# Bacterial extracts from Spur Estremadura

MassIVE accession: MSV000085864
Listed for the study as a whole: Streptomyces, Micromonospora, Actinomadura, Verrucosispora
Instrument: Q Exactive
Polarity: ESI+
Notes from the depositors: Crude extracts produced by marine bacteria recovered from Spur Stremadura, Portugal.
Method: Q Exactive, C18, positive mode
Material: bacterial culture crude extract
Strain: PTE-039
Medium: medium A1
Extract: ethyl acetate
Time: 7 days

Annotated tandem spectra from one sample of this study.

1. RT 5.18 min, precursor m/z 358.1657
Top: 177.0546 [C10H9O3+], 191.0702 [C11H11O3+]
High: 145.0284 [C9H5O2+]
Mid: 123.0806 [C8H11O+], 151.0753 [C9H11O2+], 163.0751 [C10H11O2+], 290.1974
Interpretation: Ion formula C20H24NO5+; adduct and structure open. Likely class: Cinnamic acids and derivatives. Estimated probability 1.00.

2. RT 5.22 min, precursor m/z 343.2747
Top: 219.1742 [C15H23O+], 343.2741 [C22H35N2O+ precursor]
High: 125.1074 [C7H13N2+]
Low: 220.1780
Interpretation: Ion formula C22H35N2O+; adduct and structure open. Estimated probability 0.99.

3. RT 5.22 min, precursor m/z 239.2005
Top: 81.0704 [C6H9+], 95.0860 [C7H11+], 121.1014 [C9H13+]
High: 93.0704 [C7H9+], 105.0702 [C8H9+], 107.0859 [C8H11+], 109.1015 [C8H13+], 119.0857 [C9H11+], 123.0806 [C8H11O+], 123.1169 [C9H15+], 133.1013, 135.1169 [C10H15+], 147.1168, 203.1792 [C15H23+ (loss of 2 H2O)]
Interpretation: Ion formula C15H27O2+; adduct and structure open. Estimated probability 1.00.

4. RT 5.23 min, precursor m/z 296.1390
Top: 296.1393 [C17H18N3O2+ precursor]
High: 143.0729 [C10H9N+•], 144.0808 [C10H10N+], 171.0915 [C11H11N2+], 199.0865 [C12H11N2O+ (loss of C5H7NO)], 268.1443 [C16H18N3O+ (loss of CO)]
Mid: 98.0606 [C5H8NO+], 125.0710 [C6H9N2O+], 130.0653 [C9H8N+], 223.1218, 237.1026 [C15H13N2O+ (loss of C2H5NO)], 240.1489 [C15H18N3+ (loss of C2O2)], 250.1339 [C16H16N3+ (loss of CH2O2)], 294.1235
Interpretation: Ion formula C17H18N3O2+; adduct and structure open. Estimated probability 1.00.

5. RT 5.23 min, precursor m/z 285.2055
Top: 99.0809 [C6H11O+], 107.0858 [C8H11+], 203.1793 [C15H23+ (loss of CH6O4)]
High: 79.0548 [C6H7+], 81.0705 [C6H9+], 91.0547 [C7H7+], 95.0861 [C7H11+], 119.0857 [C9H11+], 133.1014 [C10H13+], 141.1274 [C9H17O+], 151.1118 [C10H15O+], 221.1902 [C15H25O+ (loss of CH2O2 + H2O)], 249.1844 [C16H25O2+ (loss of 2 H2O)], 267.1951 [C16H27O3+ (loss of H2O)]
Interpretation: Ion C16H29O4+, likely [M+H]+ of C16H28O4; structure open. Estimated probability 0.81.

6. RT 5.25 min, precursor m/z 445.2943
Top: 409.2728 [C27H37O3+ (loss of 2 H2O)], 427.2843 [C27H39O4+ (loss of H2O)], 445.2966 [C27H41O5+ precursor]
High: 109.1015 [C8H13+], 125.0963 [C8H13O+], 139.1115 [C9H15O+], 149.0230 [C8H5O3+], 391.2629 [C27H35O2+ (loss of 3 H2O)]
Mid: 81.0705 [C6H9+], 137.0458, 227.1428 [C16H19O+], 283.1690 [C19H23O2+], 301.1806 [C19H25O3+], 306.7724
Interpretation: Ion formula C27H41O5+; adduct and structure open. Estimated probability 0.99.

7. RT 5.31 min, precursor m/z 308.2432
Top: 157.1223 [C9H17O2+]
High: 99.0808 [C6H11O+], 115.0756 [C6H11O2+], 117.0912 [C6H13O2+], 291.2164 [C15H31O5+ (loss of NH3)]
Mid: 81.0705 [C6H9+], 97.0651 [C6H9O+], 101.0965 [C6H13O+], 175.1328 [C9H19O3+], 215.1645 [C12H23O3+ (loss of C3H11NO2)]
Interpretation: Ion C15H34NO5+, likely [M+NH4]+ of C15H30O5; structure open. Estimated probability 0.91.

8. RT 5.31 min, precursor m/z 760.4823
Top: 383.3304 [C27H43O+]
High: 85.0289 [C4H5O2+], 145.0492 [C6H9O4+], 255.2104 [C19H27+], 401.3415 [C27H45O2+]
Mid: 81.0706 [C6H9+], 97.0287 [C5H5O2+], 127.0390 [C6H7O3+], 159.1165 [C12H15+], 213.1638 [C16H21+], 253.1952 [C19H25+], 273.2212 [C19H29O+], 365.3199 [C27H41+], 545.3795
Interpretation: Ion C39H70NO13+, likely [M+NH4]+ of C39H66O13; structure open. Likely class: Steroids and steroid derivatives. Estimated probability 1.00.
